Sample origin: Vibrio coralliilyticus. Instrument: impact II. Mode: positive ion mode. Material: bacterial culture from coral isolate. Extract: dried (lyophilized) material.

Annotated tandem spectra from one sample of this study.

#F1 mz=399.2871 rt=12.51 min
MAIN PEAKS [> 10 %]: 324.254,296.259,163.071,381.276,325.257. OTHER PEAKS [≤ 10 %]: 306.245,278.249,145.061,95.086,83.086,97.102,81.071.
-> Likely formula C21H38N2O5 ([M+H]+, ion C21H39N2O5+). Likely class: Carboxylic acids and derivatives.
Peak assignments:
- 83.086 C6H11+
- 95.086 C7H11+
- 97.102 C7H13+
- 145.061 C5H9N2O3+
- 163.071 C5H11N2O4+
- 278.249 C18H32NO+
- 296.259 C18H34NO2+
- 324.254 C19H34NO3+ loss of C2H5NO2
- 381.276 C21H37N2O4+ loss of H2O

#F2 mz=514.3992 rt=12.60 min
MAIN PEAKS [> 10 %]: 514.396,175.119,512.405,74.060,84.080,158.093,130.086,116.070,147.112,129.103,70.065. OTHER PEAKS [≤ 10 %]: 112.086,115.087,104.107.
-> Likely formula C26H51N5O5 ([M+H]+, ion C26H52N5O5+).
Peak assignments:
- 70.065 C4H8N+
- 74.060 C3H8NO+
- 84.080 C5H10N+
- 104.107 C5H14NO+
- 112.086 C5H10N3+
- 115.087 C5H11N2O+
- 116.070 C5H10NO2+
- 129.103 C6H13N2O+
- 130.086 C6H12NO2+
- 147.112 C6H15N2O2+
- 158.093 C6H12N3O2+
- 175.119 C6H15N4O2+
- 514.396 C26H52N5O5+ precursor
Candidates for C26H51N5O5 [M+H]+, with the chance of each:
- CCCCCCCCCCCCCCCC(=O)NC(CCCNC(=N)N)C(=O)NC(C(=O)O)C(C)O (in silico) (11%)
- CCCCCCCCCCCCCCCC(=O)NC(C(=O)NC(CCCNC(=N)N)C(=O)O)C(C)O (in silico) (8%)
- not listed (81%)

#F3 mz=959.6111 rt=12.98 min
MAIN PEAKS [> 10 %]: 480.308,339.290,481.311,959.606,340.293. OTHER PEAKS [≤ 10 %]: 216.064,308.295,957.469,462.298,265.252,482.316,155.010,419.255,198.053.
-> The ion is C46H93N2O14P2+. Likely class: Glycerophospholipids.
Peak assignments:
- 216.064 C5H15NO6P+
- 308.295 C20H38NO+
- 339.290 C21H39O3+
- 959.606 C46H93N2O14P2+ precursor

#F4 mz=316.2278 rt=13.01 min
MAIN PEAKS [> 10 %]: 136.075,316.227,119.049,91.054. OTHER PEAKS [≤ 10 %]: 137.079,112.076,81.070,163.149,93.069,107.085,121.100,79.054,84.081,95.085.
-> Level 3: related to the [M+H]+ ion of a known compound, COc1ccccc1CCC(C)(C)NCC(O)c1ccc(O)cc1, with +H2 -O (-13.9793 Da). So [M+H]+ of C20H29NO2. Reads as a carbonyl reduced to CH2. The formula is firmer than the structure.
Peak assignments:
- 91.054 C7H7+
- 93.069 C7H9+
- 95.085 C7H11+
- 107.085 C8H11+
- 119.049 C8H7O+
- 136.075 C8H10NO+
- 163.149 C12H19+
- 316.227 C20H30NO2+ precursor

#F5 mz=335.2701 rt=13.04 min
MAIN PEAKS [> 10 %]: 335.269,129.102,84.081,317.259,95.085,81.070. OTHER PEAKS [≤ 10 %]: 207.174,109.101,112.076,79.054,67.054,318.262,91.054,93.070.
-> The ion is C20H35N2O2+. Likely class: Carboxylic acids and derivatives.
Peak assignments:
- 67.054 C5H7+
- 79.054 C6H7+
- 81.070 C6H9+
- 84.081 C5H10N+
- 91.054 C7H7+
- 93.070 C7H9+
- 95.085 C7H11+
- 109.101 C8H13+
- 112.076 C6H10NO+
- 129.102 C6H13N2O+
- 207.174 C14H23O+
- 317.259 C20H33N2O+ loss of H2O
- 335.269 C20H35N2O2+ precursor

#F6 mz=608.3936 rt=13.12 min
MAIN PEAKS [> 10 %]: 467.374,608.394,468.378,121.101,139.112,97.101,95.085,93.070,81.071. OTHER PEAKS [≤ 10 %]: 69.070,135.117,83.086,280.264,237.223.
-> The ion is C30H59NO9P+. Likely class: Glycerophospholipids.
Peak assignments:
- 69.070 C5H9+
- 81.071 C6H9+
- 83.086 C6H11+
- 93.070 C7H9+
- 95.085 C7H11+
- 97.101 C7H13+
- 121.101 C9H13+
- 135.117 C10H15+
- 139.112 C9H15O+
- 280.264 C18H34NO+
- 467.374 C28H51O5+
- 608.394 C30H59NO9P+ precursor

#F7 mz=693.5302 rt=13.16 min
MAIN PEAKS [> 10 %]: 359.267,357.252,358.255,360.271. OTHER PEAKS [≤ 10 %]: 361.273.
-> Unassigned.

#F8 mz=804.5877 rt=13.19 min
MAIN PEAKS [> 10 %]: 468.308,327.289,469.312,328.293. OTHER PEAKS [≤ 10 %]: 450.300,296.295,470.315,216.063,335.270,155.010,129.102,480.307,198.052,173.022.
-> No confident match or formula.

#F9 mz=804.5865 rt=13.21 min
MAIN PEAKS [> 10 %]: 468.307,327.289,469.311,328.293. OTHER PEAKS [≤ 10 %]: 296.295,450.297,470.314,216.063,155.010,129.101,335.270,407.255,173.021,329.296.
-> Unknown.

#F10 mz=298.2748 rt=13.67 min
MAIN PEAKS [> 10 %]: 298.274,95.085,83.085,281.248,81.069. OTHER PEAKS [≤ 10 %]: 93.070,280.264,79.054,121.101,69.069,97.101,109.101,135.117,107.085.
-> The ion is C18H36NO2+. Likely class: Organonitrogen compounds.
Peak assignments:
- 69.069 C5H9+
- 79.054 C6H7+
- 81.069 C6H9+
- 83.085 C6H11+
- 93.070 C7H9+
- 95.085 C7H11+
- 97.101 C7H13+
- 107.085 C8H11+
- 109.101 C8H13+
- 121.101 C9H13+
- 135.117 C10H15+
- 280.264 C18H34NO+ loss of H2O
- 281.248 C18H33O2+ loss of NH3
- 298.274 C18H36NO2+ precursor

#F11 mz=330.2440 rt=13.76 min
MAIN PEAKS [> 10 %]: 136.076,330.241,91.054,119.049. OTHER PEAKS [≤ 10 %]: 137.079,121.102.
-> Tentative composition C21H32NO2+.
Peak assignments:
- 91.054 C7H7+
- 119.049 C8H7O+
- 121.102 C9H13+
- 136.076 C8H10NO+
- 330.241 C21H32NO2+ precursor

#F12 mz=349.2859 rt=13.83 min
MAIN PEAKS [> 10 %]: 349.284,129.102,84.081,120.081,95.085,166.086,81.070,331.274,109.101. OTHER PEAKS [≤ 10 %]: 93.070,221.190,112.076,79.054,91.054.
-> The ion is C21H37N2O2+. Likely class: Carboxylic acids and derivatives.
Peak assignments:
- 79.054 C6H7+
- 81.070 C6H9+
- 84.081 C5H10N+
- 91.054 C7H7+
- 93.070 C7H9+
- 95.085 C7H11+
- 109.101 C8H13+
- 112.076 C6H10NO+
- 120.081 C8H10N+
- 129.102 C6H13N2O+
- 166.086 C9H12NO2+
- 221.190 C15H25O+
- 331.274 C21H35N2O+ loss of H2O
- 349.284 C21H37N2O2+ precursor

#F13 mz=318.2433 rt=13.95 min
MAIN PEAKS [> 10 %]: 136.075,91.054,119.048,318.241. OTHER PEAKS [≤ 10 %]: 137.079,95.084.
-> The ion is C20H32NO2+.
Peak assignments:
- 91.054 C7H7+
- 119.048 C8H7O+
- 136.075 C8H10NO+
- 318.241 C20H32NO2+ precursor

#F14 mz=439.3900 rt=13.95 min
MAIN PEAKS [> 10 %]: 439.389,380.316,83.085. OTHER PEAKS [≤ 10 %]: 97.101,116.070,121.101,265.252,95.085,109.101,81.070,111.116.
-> Tentative composition C26H51N2O3+.
Peak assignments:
- 81.070 C6H9+
- 83.085 C6H11+
- 95.085 C7H11+
- 97.101 C7H13+
- 109.101 C8H13+
- 116.070 C5H10NO2+
- 121.101 C9H13+
- 265.252 C18H33O+
- 380.316 C23H42NO3+ loss of C3H9N
- 439.389 C26H51N2O3+ precursor

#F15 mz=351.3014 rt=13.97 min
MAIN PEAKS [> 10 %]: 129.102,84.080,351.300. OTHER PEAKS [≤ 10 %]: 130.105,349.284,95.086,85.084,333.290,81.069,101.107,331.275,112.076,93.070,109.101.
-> Likely formula C21H38N2O2 ([M+H]+, ion C21H39N2O2+). Likely class: Carboxylic acids and derivatives.
Peak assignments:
- 84.080 C5H10N+
- 129.102 C6H13N2O+
- 351.300 C21H39N2O2+ precursor
Candidates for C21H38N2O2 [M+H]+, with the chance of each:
- CCCCCCCCCCCCC=CC(=O)NC1CCCCNC1=O (in silico) (20%)
- not listed (80%)

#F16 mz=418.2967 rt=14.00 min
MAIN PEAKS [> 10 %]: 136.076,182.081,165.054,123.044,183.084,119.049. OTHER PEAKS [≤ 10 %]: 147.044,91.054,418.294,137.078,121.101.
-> Likely formula C25H39NO4 ([M+H]+, ion C25H40NO4+). Likely class: Carboxylic acids and derivatives.
Peak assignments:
- 91.054 C7H7+
- 119.049 C8H7O+
- 121.101 C9H13+
- 123.044 C7H7O2+
- 136.076 C8H10NO+
- 147.044 C9H7O2+
- 165.054 C9H9O3+
- 182.081 C9H12NO3+
- 418.294 C25H40NO4+ precursor

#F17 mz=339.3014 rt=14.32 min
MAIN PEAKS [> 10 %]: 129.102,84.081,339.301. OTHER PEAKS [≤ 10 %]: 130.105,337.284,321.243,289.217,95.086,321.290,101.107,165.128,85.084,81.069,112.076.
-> The ion is C20H39N2O2+. Likely class: Carboxylic acids and derivatives.
Peak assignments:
- 84.081 C5H10N+
- 129.102 C6H13N2O+
- 339.301 C20H39N2O2+ precursor

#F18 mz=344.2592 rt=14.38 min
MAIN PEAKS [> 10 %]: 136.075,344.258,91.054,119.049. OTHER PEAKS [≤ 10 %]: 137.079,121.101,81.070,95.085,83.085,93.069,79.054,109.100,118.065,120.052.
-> The ion is C22H34NO2+.
Peak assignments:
- 91.054 C7H7+
- 119.049 C8H7O+
- 136.075 C8H10NO+
- 344.258 C22H34NO2+ precursor

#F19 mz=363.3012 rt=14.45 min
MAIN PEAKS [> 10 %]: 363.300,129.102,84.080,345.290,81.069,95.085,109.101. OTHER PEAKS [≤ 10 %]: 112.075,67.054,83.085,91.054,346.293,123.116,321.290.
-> The ion is C22H39N2O2+.
Peak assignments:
- 67.054 C5H7+
- 81.069 C6H9+
- 83.085 C6H11+
- 84.080 C5H10N+
- 91.054 C7H7+
- 95.085 C7H11+
- 109.101 C8H13+
- 112.075 C6H10NO+
- 123.116 C9H15+
- 129.102 C6H13N2O+
- 321.290 C20H37N2O+ loss of C2H2O
- 345.290 C22H37N2O+ loss of H2O
- 363.300 C22H39N2O2+ precursor

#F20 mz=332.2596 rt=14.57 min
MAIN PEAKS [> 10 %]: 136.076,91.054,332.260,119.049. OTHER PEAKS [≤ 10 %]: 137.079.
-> The ion is C21H34NO2+.
Peak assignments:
- 91.054 C7H7+
- 119.049 C8H7O+
- 136.076 C8H10NO+
- 332.260 C21H34NO2+ precursor
Candidates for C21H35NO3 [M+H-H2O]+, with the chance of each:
- CCCCCCCCCCCCC(=O)NCC(O)c1ccc(O)cc1 (in silico) (12%)
- not listed (88%)

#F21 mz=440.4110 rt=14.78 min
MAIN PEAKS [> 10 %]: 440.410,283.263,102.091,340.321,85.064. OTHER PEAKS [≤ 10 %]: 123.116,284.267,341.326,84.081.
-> Likely formula C27H53NO3 ([M+H]+, ion C27H54NO3+). Likely class: Fatty Acyls.
Peak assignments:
- 84.081 C5H10N+
- 85.064 C5H9O+
- 102.091 C5H12NO+
- 123.116 C9H15+
- 283.263 C18H35O2+
- 340.321 C21H42NO2+
- 440.410 C27H54NO3+ precursor
Candidates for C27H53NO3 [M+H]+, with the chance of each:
- CCCCCCCCCCCCCCCC(=O)OCCN1C(C)(C)CC(O)CC1(C)C (in silico) (21%)
- not listed (79%)

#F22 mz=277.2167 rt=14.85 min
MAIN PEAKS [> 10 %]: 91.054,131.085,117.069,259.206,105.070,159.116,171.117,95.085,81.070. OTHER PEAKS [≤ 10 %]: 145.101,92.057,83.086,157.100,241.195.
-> The ion is C18H29O2+.
Peak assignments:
- 81.070 C6H9+
- 83.086 C6H11+
- 91.054 C7H7+
- 95.085 C7H11+
- 105.070 C8H9+
- 117.069 C9H9+
- 131.085 C10H11+
- 145.101 C11H13+
- 159.116 C12H15+
- 241.195 C18H25+ loss of 2 H2O
- 259.206 C18H27O+ loss of H2O

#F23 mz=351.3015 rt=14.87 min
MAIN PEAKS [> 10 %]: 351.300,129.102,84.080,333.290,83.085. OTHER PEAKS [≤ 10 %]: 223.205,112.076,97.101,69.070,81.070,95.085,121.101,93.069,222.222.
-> Likely formula C21H38N2O2 ([M+H]+, ion C21H39N2O2+). Likely class: Carboxylic acids and derivatives.
Peak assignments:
- 69.070 C5H9+
- 81.070 C6H9+
- 83.085 C6H11+
- 84.080 C5H10N+
- 93.069 C7H9+
- 95.085 C7H11+
- 97.101 C7H13+
- 112.076 C6H10NO+
- 121.101 C9H13+
- 129.102 C6H13N2O+
- 222.222 C15H28N+
- 223.205 C15H27O+
- 333.290 C21H37N2O+ loss of H2O
- 351.300 C21H39N2O2+ precursor
Candidates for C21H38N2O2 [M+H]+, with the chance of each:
- CCCCCCCCCCCCC=CC(=O)NC1CCCCNC1=O (in silico) (20%)
- not listed (80%)

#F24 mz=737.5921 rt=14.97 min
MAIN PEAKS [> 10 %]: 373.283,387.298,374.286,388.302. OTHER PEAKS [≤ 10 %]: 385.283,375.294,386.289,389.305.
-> Not annotated.

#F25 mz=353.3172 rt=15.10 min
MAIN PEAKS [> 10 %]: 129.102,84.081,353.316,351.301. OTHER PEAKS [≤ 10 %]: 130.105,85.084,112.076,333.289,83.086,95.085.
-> The ion is C21H41N2O2+. Likely class: Carboxylic acids and derivatives.
Peak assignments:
- 84.081 C5H10N+
- 129.102 C6H13N2O+
- 353.316 C21H41N2O2+ precursor
Candidates, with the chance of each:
- CCCCCCCCCCCCCCC(=O)NC1CCCCNC1=O as [M+H]+ (in silico) (12%)
- 6-amino-2-(pentadecanoylamino)hexanoic acid, CCCCCCCCCCCCCCC(=O)NC(CCCCN)C(=O)O as [M+H-H2O]+ (in silico) (5%)
- not listed (83%)

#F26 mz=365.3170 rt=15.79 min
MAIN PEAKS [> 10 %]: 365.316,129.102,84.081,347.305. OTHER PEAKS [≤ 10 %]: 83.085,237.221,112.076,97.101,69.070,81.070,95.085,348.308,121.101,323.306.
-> The ion is C22H41N2O2+. Likely class: Carboxylic acids and derivatives.
Peak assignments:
- 69.070 C5H9+
- 81.070 C6H9+
- 83.085 C6H11+
- 84.081 C5H10N+
- 95.085 C7H11+
- 97.101 C7H13+
- 112.076 C6H10NO+
- 121.101 C9H13+
- 129.102 C6H13N2O+
- 237.221 C16H29O+
- 323.306 C20H39N2O+ loss of C2H2O
- 347.305 C22H39N2O+ loss of H2O
- 365.316 C22H41N2O2+ precursor

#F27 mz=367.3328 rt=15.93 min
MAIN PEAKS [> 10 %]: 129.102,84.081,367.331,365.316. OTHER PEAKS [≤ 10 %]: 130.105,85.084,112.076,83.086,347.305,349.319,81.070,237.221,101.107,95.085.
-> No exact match. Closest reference: Lys-C16:0, CCCCCCCCCCCCCCCC(=O)NC(CCCCN)C(=O)O ([M+H]+ 385.3425), shifted by -18.0106 (-H2O). Ion formula C22H43N2O2+. Treat the relationship as a lead only.
Peak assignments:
- 81.070 C6H9+
- 83.086 C6H11+
- 84.081 C5H10N+
- 95.085 C7H11+
- 101.107 C5H13N2+
- 112.076 C6H10NO+
- 129.102 C6H13N2O+
- 367.331 C22H43N2O2+ precursor

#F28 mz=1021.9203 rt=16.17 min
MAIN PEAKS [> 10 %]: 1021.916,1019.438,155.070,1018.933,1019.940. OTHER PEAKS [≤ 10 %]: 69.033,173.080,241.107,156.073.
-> Unassigned.

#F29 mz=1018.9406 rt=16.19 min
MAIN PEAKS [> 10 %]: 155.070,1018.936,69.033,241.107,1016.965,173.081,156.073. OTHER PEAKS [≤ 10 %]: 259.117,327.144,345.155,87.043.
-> No confident match or formula.

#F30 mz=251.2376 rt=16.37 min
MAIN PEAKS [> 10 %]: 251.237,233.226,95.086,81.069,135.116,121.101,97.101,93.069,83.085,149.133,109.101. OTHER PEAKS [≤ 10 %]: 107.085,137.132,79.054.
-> The ion is C17H31O+.
Peak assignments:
- 79.054 C6H7+
- 81.069 C6H9+
- 83.085 C6H11+
- 93.069 C7H9+
- 95.086 C7H11+
- 97.101 C7H13+
- 107.085 C8H11+
- 109.101 C8H13+
- 121.101 C9H13+
- 135.116 C10H15+
- 137.132 C10H17+
- 149.133 C11H17+
- 233.226 C17H29+ loss of H2O
- 251.237 C17H31O+ precursor
